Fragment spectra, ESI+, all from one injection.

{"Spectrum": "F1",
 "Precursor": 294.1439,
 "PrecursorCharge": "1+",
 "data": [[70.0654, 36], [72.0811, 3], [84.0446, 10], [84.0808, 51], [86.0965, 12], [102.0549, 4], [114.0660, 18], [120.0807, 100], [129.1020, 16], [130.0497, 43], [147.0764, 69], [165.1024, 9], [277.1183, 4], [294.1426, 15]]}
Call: C14H19N3O4, [M+H]+: Phe-Gln or an isomer (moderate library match). C(=O)(NC(CCC(N)=O)C(=O)O)C(N)Cc1ccccc1. Belongs to Carboxylic acids and derivatives. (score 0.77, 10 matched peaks). It comes off at 0.5 min.
Assigned peaks: 84.0446 C4H6NO+; 84.0808 C5H10N+; 86.0965 C5H12N+; 120.0807 C8H10N+; 129.1020 C6H13N2O+; 130.0497 C5H8NO3+; 147.0764 C5H11N2O3+; 165.1024 C9H13N2O+; 277.1183 C14H17N2O4+; 294.1426 C14H20N3O4+ precursor

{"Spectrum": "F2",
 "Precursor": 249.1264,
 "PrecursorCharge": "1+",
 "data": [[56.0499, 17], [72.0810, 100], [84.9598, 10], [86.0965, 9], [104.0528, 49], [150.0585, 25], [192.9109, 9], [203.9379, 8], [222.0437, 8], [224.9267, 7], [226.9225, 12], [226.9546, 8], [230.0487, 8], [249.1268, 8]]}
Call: Ion C10H21N2O3S+, likely [M+H]+ of C10H20N2O3S; structure open. (p = 0.99). It comes off at 0.6 min.
Assigned peaks: 56.0499 C3H6N+; 72.0810 C4H10N+; 86.0965 C5H12N+; 104.0528 C4H10NS+; 150.0585 C5H12NO2S+; 249.1268 C10H21N2O3S+ precursor

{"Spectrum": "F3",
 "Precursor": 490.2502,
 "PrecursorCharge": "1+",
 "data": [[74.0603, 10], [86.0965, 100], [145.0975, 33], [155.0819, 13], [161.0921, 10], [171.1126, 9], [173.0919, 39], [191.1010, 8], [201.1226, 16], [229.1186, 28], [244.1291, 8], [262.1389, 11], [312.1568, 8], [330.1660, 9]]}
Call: Ion C20H36N5O9+, likely [M+H]+ of C20H35N5O9; structure open. Likely class: Polypeptides. (p = 0.97). It comes off at 0.6 min.
Assigned peaks: 74.0603 C3H8NO+; 86.0965 C5H12N+; 145.0975 C6H13N2O2+; 155.0819 C7H11N2O2+; 161.0921 C6H13N2O3+; 171.1126 C8H15N2O2+; 173.0919 C7H13N2O3+; 201.1226 C9H17N2O3+; 229.1186 C10H17N2O4+; 244.1291 C10H18N3O4+; 262.1389 C10H20N3O5+; 330.1660 C14H24N3O6+

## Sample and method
Organism: Mus musculus
Mass spectrometer: Q Exactive
Preparation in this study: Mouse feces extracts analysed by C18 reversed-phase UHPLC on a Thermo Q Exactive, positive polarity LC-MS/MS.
Sample: genotype: Fpr1 knockout; medium: high-fat diet; material: feces
Dataset: SEED - Fpr1
